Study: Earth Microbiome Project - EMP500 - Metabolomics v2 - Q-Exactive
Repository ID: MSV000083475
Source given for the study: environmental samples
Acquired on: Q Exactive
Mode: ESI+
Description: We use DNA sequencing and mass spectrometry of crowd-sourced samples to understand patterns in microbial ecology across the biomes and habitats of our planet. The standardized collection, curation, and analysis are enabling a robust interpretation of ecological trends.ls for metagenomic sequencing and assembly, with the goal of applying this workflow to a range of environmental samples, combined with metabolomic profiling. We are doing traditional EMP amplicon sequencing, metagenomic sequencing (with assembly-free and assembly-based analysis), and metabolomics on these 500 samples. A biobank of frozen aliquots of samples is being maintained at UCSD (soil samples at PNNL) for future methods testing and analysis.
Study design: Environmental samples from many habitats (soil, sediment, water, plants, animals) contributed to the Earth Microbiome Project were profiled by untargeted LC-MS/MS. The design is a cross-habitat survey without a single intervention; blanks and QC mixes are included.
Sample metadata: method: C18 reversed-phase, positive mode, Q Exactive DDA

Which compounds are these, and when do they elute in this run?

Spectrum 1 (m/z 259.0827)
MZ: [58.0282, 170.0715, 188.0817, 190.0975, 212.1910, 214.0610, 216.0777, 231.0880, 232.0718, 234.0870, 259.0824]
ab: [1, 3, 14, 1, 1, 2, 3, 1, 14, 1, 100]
assignment: ["C2H4NO+", "C10H8N3+ loss of C2H3NO3", "C10H10N3O+ loss of C2HNO2", null, null, "C11H8N3O2+ loss of CH3NO", null, "C11H11N4O2+ loss of CO", "C11H10N3O3+ loss of HCN", null, "C12H11N4O3+ (precursor)"]
Result: Ion C12H11N4O3+, likely [M+H]+ of C12H10N4O3; structure open. Likely class: Pteridines and derivatives. It comes off at 2.38 min.
Ranked candidates for C12H10N4O3 [M+H]+: 8-methoxy-7-methyl-1H-benzo[g]pteridine-2,4-dione, COc1cc2nc3[nH]c(=O)[nH]c(=O)c3nc2cc1C (0.10); 11-hydroxylumichrome, Cc1cc2nc3[nH]c(=O)[nH]c(=O)c3nc2cc1CO (0.07); not listed (0.83)

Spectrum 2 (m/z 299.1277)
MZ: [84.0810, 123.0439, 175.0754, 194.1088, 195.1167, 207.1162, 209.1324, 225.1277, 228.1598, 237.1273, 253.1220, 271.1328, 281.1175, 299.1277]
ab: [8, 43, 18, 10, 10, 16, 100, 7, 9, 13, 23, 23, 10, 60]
assignment: [null, "C7H7O2+ loss of C11H12O2", "C11H11O2+ loss of C7H8O2", null, "C15H15+ loss of C3H4O4", "C16H15+ loss of C2H4O4", "C16H17+ loss of C2H2O4", "C16H17O+ loss of C2H2O3", null, "C17H17O+ loss of CH2O3", "C17H17O2+ loss of CH2O2", "C17H19O3+ loss of CO", "C18H17O3+ loss of H2O", "C18H19O4+ (precursor)"]
Result: The ion is C18H19O4+. It comes off at 2.54 min.

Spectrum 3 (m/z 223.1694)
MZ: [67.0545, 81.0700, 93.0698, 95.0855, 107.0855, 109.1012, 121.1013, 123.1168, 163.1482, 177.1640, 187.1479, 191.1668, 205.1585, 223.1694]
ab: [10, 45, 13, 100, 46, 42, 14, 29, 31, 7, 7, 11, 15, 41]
assignment: ["C5H7+ loss of C9H16O2", "C6H9+ loss of C8H14O2", "C7H9+ loss of C7H14O2", "C7H11+ loss of C7H12O2", "C8H11+ loss of C6H12O2", "C8H13+ loss of C6H10O2", null, "C9H15+ loss of C5H8O2", "C12H19+ loss of C2H4O2", "C13H21+ loss of CH2O2", "C14H19+ loss of 2 H2O", null, "C14H21O+ loss of H2O", "C14H23O2+ (precursor)"]
Result: The ion is C14H23O2+. It comes off at 2.63 min.

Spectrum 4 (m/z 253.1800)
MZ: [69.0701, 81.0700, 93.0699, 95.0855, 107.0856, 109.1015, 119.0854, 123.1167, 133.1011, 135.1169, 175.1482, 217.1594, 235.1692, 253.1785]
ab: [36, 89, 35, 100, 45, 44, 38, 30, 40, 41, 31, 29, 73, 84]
assignment: ["C5H9+ loss of C10H16O3", "C6H9+ loss of C9H16O3", "C7H9+ loss of C8H16O3", "C7H11+ loss of C8H14O3", "C8H11+ loss of C7H14O3", "C8H13+ loss of C7H12O3", "C9H11+ loss of C6H14O3", "C9H15+ loss of C6H10O3", null, null, "C13H19+ loss of C2H6O3", "C15H21O+ loss of 2 H2O", "C15H23O2+ loss of H2O", "C15H25O3+ (precursor)"]
Result: Ion C15H25O3+, likely [M+H]+ of C15H24O3; structure open. It comes off at 2.60 min.

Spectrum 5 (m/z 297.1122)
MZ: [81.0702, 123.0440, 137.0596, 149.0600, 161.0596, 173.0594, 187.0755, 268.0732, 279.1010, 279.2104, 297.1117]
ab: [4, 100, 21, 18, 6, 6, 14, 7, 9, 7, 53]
assignment: ["C6H9+", "C7H7O2+ loss of C11H10O2", "C8H9O2+ loss of C10H8O2", "C9H9O2+ loss of C9H8O2", "C10H9O2+ loss of C8H8O2", "C11H9O2+ loss of C7H8O2", "C12H11O2+ loss of C6H6O2", null, "C18H15O3+ loss of H2O", null, "C18H17O4+ (precursor)"]
Result: The ion is C18H17O4+. It comes off at 2.40 min.

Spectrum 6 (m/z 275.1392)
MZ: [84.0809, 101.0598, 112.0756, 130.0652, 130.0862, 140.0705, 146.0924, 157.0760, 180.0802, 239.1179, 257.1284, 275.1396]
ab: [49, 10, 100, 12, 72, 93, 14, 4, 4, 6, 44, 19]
assignment: ["C5H10N+ loss of C10H9NO3", "C5H9O2+ loss of C10H10N2O", "C6H10NO+ loss of C9H9NO2", "C9H8N+ loss of C6H11NO3", "C6H12NO2+ loss of C9H7NO", "C7H10NO2+ loss of C8H9NO", null, "C10H9N2+ loss of C5H10O3", "C13H10N+ loss of C2H9NO3", "C15H15N2O+ loss of 2 H2O", "C15H17N2O2+ loss of H2O", "C15H19N2O3+ (precursor)"]
Result: Ion C15H19N2O3+, likely [M+H]+ of C15H18N2O3; structure open. It comes off at 2.52 min.
Ranked candidates for C15H18N2O3 [M+H]+: O=C(O)CCCCNCC(=O)c1c[nH]c2ccccc12 (in silico) (0.10); not listed (0.90)

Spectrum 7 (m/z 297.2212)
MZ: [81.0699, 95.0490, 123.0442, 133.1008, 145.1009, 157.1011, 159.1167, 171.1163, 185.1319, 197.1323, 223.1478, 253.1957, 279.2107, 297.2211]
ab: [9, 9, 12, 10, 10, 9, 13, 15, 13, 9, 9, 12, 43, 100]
assignment: ["C6H9+", "C6H7O+", null, null, "C11H13+ loss of C10H16O", "C12H13+ loss of C9H16O", "C12H15+ loss of C9H14O", "C13H15+ loss of C8H14O", "C14H17+ loss of C7H12O", "C15H17+ loss of C6H12O", "C17H19+ loss of C4H10O", "C19H25+ loss of C2H4O", "C21H27+ loss of H2O", "C21H29O+ (precursor)"]
Result: The ion is C21H29O+. Likely class: Steroids and steroid derivatives. It comes off at 2.56 min.

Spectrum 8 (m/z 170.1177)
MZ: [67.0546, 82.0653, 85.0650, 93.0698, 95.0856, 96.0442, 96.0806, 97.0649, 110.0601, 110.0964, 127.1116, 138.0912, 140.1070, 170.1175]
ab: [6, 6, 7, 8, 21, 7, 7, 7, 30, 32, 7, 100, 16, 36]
assignment: ["C5H7+ loss of C4H9NO2", "C5H8N+ loss of C4H8O2", "C5H9O+ loss of C4H7NO", "C7H9+ loss of C2H7NO2", "C7H11+ loss of C2H5NO2", "C5H6NO+ loss of C4H10O", "C6H10N+ loss of C3H6O2", "C6H9O+ loss of C3H7NO", "C6H8NO+ loss of C3H8O", "C7H12N+ loss of C2H4O2", "C8H15O+ loss of HNCO", "C8H12NO+ loss of CH4O", "C8H14NO+ loss of CH2O", "C9H16NO2+ (precursor)"]
Result: The ion is C9H16NO2+. It comes off at 2.22 min.

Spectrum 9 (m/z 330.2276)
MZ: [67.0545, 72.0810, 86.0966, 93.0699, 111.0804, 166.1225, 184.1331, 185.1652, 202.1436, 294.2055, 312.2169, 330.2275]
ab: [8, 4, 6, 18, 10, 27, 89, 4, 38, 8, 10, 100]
assignment: ["C5H7+", "C4H10N+", "C5H12N+", "C7H9+", "C7H11O+", "C10H16NO+ loss of C7H16O4", "C10H18NO2+ loss of C7H14O3", null, "C10H20NO3+ loss of C7H12O2", "C17H28NO3+ loss of 2 H2O", "C17H30NO4+ loss of H2O", "C17H32NO5+ (precursor)"]
Result: Tentative composition C17H32NO5+. It comes off at 2.30 min.

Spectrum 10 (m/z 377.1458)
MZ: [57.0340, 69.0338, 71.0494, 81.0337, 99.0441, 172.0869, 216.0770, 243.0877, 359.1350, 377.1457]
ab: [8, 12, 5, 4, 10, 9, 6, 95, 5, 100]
assignment: ["C3H5O+", "C4H5O+", "C4H7O+", "C5H5O+", "C5H7O2+", "C10H10N3+", "C11H10N3O2+ loss of C6H11NO4", "C12H11N4O2+ (*n1c2nc(=O)[nH]c(=O)c-2nc2cc(C)c(C)cc21)", "C17H19N4O5+ loss of H2O", "C17H21N4O6+ (precursor)"]
Result: C17H20N4O6, seen as [M+H]+. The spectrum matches Riboflavin, O=c1nc2n(CC(O)C(O)C(O)CO)c3cc(C)c(C)cc3nc-2c(=O)[nH]1 (MSI level 2). (Pteridines and derivatives). It comes off at 2.51 min.

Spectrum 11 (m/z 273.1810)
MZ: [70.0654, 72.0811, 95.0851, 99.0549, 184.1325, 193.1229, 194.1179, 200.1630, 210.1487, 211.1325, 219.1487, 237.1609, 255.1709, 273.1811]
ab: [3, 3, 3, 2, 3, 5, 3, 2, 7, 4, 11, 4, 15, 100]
assignment: ["C4H8N+", "C4H10N+", "C7H11+ loss of C6H14N2O4", "C4H7N2O+ loss of C9H18O3", "C10H18NO2+ loss of C3H7NO2", "C12H17O2+ loss of CH8N2O2", "C11H16NO2+ loss of C2H9NO2", null, "C12H20NO2+ loss of CH5NO2", "C12H19O3+ loss of CH6N2O", "C13H19N2O+ loss of 3 H2O", null, "C13H23N2O3+ loss of H2O", "C13H25N2O4+ (precursor)"]
Result: Tentative composition C13H25N2O4+. It comes off at 2.44 min.

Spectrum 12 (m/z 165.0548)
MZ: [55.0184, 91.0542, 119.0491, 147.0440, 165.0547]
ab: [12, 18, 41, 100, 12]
assignment: ["C3H3O+ loss of C6H6O2", "C7H7+ loss of C2H2O3", "C8H7O+ loss of CH2O2", "C9H7O2+ loss of H2O", "C9H9O3+ (precursor)"]
Result: The ion is C9H9O3+. Likely class: Cinnamic acids and derivatives. It comes off at 2.42 min.

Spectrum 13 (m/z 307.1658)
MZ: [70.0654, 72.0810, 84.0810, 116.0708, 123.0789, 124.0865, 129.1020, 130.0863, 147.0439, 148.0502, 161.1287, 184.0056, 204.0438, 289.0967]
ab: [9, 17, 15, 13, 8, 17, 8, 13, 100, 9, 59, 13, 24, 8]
assignment: ["C4H8N+", "C4H10N+", "C5H10N+", "C5H10NO2+ loss of C11H13NO2", null, null, "C6H13N2O+ loss of C10H10O3", "C6H12NO2+ loss of C10H11NO2", "C9H7O2+ loss of C7H16N2O2", null, "C7H17N2O2+ loss of C9H6O2", null, null, null]
Result: Ion C16H23N2O4+, likely [M+H]+ of C16H22N2O4; structure open. It comes off at 2.39 min.

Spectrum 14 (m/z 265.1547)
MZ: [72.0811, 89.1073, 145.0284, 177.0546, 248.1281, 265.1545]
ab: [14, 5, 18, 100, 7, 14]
assignment: ["C4H10N+ (*CCCCN)", "C4H13N2+ (*NCCCCN)", "C9H5O2+ loss of C5H16N2O", "C10H9O3+ feruloyl acylium", "C14H18NO3+ loss of NH3", "C14H21N2O3+ (precursor)"]
Result: Neutral formula C14H20N2O3 ([M+H]+); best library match Feruloylputrescine, SMILES COc1cc(C=CC(=O)NCCCCN)ccc1O. Compound class: Phenylpropanoids and polyketides > Cinnamic acids and derivatives. It comes off at 2.03 min.

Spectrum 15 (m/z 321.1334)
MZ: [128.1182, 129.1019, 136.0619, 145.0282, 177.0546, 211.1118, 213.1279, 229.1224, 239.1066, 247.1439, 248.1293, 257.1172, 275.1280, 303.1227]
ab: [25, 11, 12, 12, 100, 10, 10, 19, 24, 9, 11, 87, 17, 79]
assignment: [null, null, null, "C9H5O2+ loss of C8H16O4", "C10H9O3+ loss of C7H12O3", "C15H15O+ loss of C2H6O5", "C15H17O+ loss of C2H4O5", "C15H17O2+ loss of C2H4O4", "C16H15O2+ loss of CH6O4", null, null, "C16H17O3+ loss of CH2O2 + H2O", "C16H19O4+ loss of CH2O2", "C17H19O5+ loss of H2O"]
Result: Level 4: C17H20O6 | [M+H]+. It comes off at 2.58 min.

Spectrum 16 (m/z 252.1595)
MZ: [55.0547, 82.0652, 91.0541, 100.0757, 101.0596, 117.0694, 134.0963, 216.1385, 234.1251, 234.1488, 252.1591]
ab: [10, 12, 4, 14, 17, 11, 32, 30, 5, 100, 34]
assignment: ["C4H7+ loss of C10H15NO3", "C5H8N+ loss of C9H14O3", "C7H7+ loss of C7H15NO3", "C5H10NO+ loss of C9H12O2", "C5H9O2+ loss of C9H13NO", "C9H9+ loss of C5H13NO3", "C9H12N+ loss of C5H10O3", "C14H18NO+ loss of 2 H2O", null, "C14H20NO2+ loss of H2O", "C14H22NO3+ (precursor)"]
Result: Ion C14H22NO3+, likely [M+H]+ of C14H21NO3; structure open. It comes off at 2.27 min.
Ranked candidates for C14H21NO3 [M+H]+: CC(NCCCCC(=O)O)C(O)c1ccccc1 (in silico) (0.20); not listed (0.80)

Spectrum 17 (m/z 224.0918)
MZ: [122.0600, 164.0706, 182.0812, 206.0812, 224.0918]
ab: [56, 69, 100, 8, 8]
assignment: ["C7H8NO+ loss of C4H6O3", "C9H10NO2+ loss of C2H4O2", "C9H12NO3+ loss of C2H2O", "C11H12NO3+ loss of H2O", "C11H14NO4+ (precursor)"]
Result: Ion C11H14NO4+, likely [M+H]+ of C11H13NO4; structure open. Likely class: Phenylpropanoic acids. It comes off at 2.34 min.
Ranked candidates for C11H13NO4 [M+H]+: 3-(3-acetamido-4-hydroxyphenyl)propanoic acid, CC(=O)Nc1cc(CCC(=O)O)ccc1O (0.26); not listed (0.74)

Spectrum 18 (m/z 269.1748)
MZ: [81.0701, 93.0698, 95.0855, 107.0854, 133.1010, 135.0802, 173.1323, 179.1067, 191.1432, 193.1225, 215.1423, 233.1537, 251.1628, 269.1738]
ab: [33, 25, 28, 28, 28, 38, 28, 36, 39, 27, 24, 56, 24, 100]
assignment: ["C6H9+ loss of C9H16O4", "C7H9+ loss of C8H16O4", "C7H11+ loss of C8H14O4", "C8H11+ loss of C7H14O4", null, "C9H11O+ loss of C6H14O3", "C13H17+ loss of C2H8O4", "C11H15O2+ loss of C4H10O2", "C13H19O+ loss of C2H6O3", "C12H17O2+ loss of C3H8O2", "C15H19O+ loss of 3 H2O", "C15H21O2+ loss of 2 H2O", null, "C15H25O4+ (precursor)"]
Result: Ion C15H25O4+, likely [M+H]+ of C15H24O4; structure open. It comes off at 2.31 min.
Ranked candidates for C15H24O4 [M+H]+: Deoxydihydro-artemisinin, CC1CCC2C(C)C(O)OC3OC4(C)CCC1C32O4 (0.10); CC1CCC2C(C)COC3OC4(C)CCC1C32OO4 (0.03); not listed (0.87)

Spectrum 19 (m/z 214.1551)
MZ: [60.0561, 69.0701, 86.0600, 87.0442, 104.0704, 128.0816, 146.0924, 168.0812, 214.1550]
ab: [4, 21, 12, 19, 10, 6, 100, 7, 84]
assignment: [null, "C5H9+ loss of C5H11N3O2", "C4H8NO+ loss of C6H12N2O", "C4H7O2+ loss of C6H13N3", "C4H10NO2+ loss of C6H10N2", "C5H10N3O+ loss of C5H10O", "C5H12N3O2+ loss of C5H8", null, "C10H20N3O2+ (precursor)"]
Result: Ion C10H20N3O2+, likely [M+H]+ of C10H19N3O2; structure open. It comes off at 2.06 min.
Ranked candidates for C10H19N3O2 [M+H]+: CC(C)=CCNC(N)=NCCCC(=O)O (0.21); N-(3-carboxypropyl)-N-(3-methyl-2-butenyl) guanidine, CC(C)=CCN(CCCC(=O)O)C(=N)N (0.10); CC(C)=CCOC(=O)CCCN=C(N)N (in silico) (0.06); not listed (0.63)

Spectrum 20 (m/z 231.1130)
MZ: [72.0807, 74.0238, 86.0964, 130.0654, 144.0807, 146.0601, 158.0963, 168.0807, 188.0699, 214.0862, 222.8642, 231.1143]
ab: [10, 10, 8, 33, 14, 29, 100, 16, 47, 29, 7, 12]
assignment: [null, "C2H4NO2+ loss of C11H11N", null, "C9H8N+ indolylmethyl (quinolinium)", "C10H10N+ loss of C3H5NO2", "C9H8NO+ loss of C4H7NO", "C11H12N+ loss of C2H3NO2", "C12H10N+ loss of CH5NO2", "C11H10NO2+ loss of C2H5N", "C13H12NO2+ loss of NH3", null, "C13H15N2O2+ (precursor)"]
Result: [M+H]+, C13H14N2O2, CC1NC(C(=O)O)Cc2c1[nH]c1ccccc21, Tetrahydroharman-3-carboxylic acid [level 2]. (Harmala alkaloids). It comes off at 2.30 min.

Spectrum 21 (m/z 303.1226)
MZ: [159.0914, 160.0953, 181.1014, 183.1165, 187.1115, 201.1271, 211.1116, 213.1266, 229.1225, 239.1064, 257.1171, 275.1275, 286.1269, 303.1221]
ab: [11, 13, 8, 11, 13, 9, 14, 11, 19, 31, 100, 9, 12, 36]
assignment: [null, null, "C14H13+ loss of C3H6O5", "C14H15+ loss of C3H4O5", "C13H15O+ loss of C4H4O4", "C14H17O+ loss of C3H2O4", "C15H15O+ loss of C2H4O4", "C15H17O+ loss of C2H2O4", "C15H17O2+ loss of C2H2O3", "C16H15O2+ loss of CH2O2 + H2O", "C16H17O3+ loss of CH2O2", "C16H19O4+ loss of CO", null, "C17H19O5+ (precursor)"]
Result: The ion is C17H19O5+. It comes off at 2.56 min.

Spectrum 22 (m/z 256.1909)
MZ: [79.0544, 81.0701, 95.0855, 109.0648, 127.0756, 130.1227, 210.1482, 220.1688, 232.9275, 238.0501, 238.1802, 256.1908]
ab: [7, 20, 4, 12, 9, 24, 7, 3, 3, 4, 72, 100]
assignment: ["C6H7+ loss of C8H19NO3", "C6H9+ loss of C8H17NO3", "C7H11+ loss of C7H15NO3", "C7H9O+ loss of C7H17NO2", "C7H11O2+ loss of C7H15NO", "C7H16NO+ loss of C7H10O2", "C12H20NO2+ loss of C2H6O", "C14H22NO+ loss of 2 H2O", null, null, "C14H24NO2+ loss of H2O", "C14H26NO3+ (precursor)"]
Result: The ion is C14H26NO3+. It comes off at 2.47 min.

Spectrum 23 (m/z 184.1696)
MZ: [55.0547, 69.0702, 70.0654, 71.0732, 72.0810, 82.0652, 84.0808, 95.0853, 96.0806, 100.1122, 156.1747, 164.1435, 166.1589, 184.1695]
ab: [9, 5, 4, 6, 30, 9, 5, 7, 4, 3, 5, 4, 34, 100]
assignment: ["C4H7+ loss of C7H15NO", "C5H9+ loss of C6H13NO", "C4H8N+ loss of C7H14O", null, "C4H10N+ loss of C7H12O", "C5H8N+ loss of C6H14O", "C5H10N+ loss of C6H12O", "C7H11+ loss of C4H11NO", "C6H10N+ loss of C5H12O", "C6H14N+ loss of C5H8O", "C10H22N+ loss of CO", null, "C11H20N+ loss of H2O", "C11H22NO+ (precursor)"]
Result: The ion is C11H22NO+. It comes off at 2.70 min.

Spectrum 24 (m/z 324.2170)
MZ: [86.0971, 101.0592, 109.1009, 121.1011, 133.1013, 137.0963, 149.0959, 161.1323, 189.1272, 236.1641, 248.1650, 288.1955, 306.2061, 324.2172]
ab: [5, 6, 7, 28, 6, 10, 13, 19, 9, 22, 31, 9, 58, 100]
assignment: ["C5H12N+", "C5H9O2+", "C8H13+", null, null, "C9H13O+ loss of C9H17NO3", "C10H13O+ loss of C8H17NO3", "C12H17+ loss of C6H13NO4", "C13H17O+ loss of C5H13NO3", "C14H22NO2+ loss of C4H8O2", "C15H22NO2+ loss of C3H8O2", "C18H26NO2+ loss of 2 H2O", "C18H28NO3+ loss of H2O", "C18H30NO4+ (precursor)"]
Result: The ion is C18H30NO4+. It comes off at 2.61 min.
Ranked candidates for C18H29NO4 [M+H]+: CCCN=C1OC2OC3(C)CCC4C(C)CCC(C1C)C24OO3 (0.13); CCCCN1C(=O)CC2CCC(C)C3CCC4(C)OOC23C1O4 (0.08); CC1CCC2C(C)C(=O)N(CCO)C3CC4(C)CCC1C23OO4 (0.06); CC(C)CN1C(=O)CC2CCC(C)C3CCC4(C)OOC23C1O4 (0.05); not listed (0.68)

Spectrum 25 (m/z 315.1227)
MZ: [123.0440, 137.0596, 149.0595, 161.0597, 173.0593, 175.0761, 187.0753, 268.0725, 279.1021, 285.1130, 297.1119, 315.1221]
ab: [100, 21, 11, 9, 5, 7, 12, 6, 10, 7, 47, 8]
assignment: ["C7H7O2+ loss of C11H12O3", "C8H9O2+ loss of C10H10O3", "C9H9O2+ loss of C9H10O3", "C10H9O2+ loss of C8H10O3", "C11H9O2+ loss of C7H10O3", "C11H11O2+ loss of C7H8O3", "C12H11O2+ loss of C6H8O3", null, "C18H15O3+ loss of 2 H2O", null, "C18H17O4+ loss of H2O", "C18H19O5+ (precursor)"]
Result: Ion C18H19O5+, likely [M+H]+ of C18H18O5; structure open. It comes off at 2.44 min.

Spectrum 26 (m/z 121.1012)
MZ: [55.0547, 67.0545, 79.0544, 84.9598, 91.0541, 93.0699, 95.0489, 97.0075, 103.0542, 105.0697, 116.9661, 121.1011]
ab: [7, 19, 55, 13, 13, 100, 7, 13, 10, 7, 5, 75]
assignment: ["C4H7+ loss of C5H6", "C5H7+ loss of C4H6", "C6H7+ loss of C3H6", null, "C7H7+ loss of C2H6", "C7H9+ loss of C2H4", null, null, null, "C8H9+ loss of CH4", null, null]
Result: The ion is C9H13+. It comes off at 2.17 min.

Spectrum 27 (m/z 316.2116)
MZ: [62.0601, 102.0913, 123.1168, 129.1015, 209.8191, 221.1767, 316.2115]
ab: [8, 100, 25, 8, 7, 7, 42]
assignment: ["C2H8NO+", "C5H12NO+", "C9H15+ loss of C7H15NO5", null, null, null, "C16H30NO5+ (precursor)"]
Result: Ion C16H30NO5+, likely [M+H]+ of C16H29NO5; structure open. Likely class: Fatty Acyls. It comes off at 1.92 min.
Ranked candidates for C16H29NO5 [M+H]+: COC(=O)CCC(=O)OCCN1C(C)(C)CC(O)CC1(C)C (0.10); CC1(C)CC(OC(=O)CCCC(=O)O)CC(C)(C)N1CCO (in silico) (0.04); COC(=O)CCC(=O)OC1CC(C)(C)N(CCO)C(C)(C)C1 (in silico) (0.04); not listed (0.82)
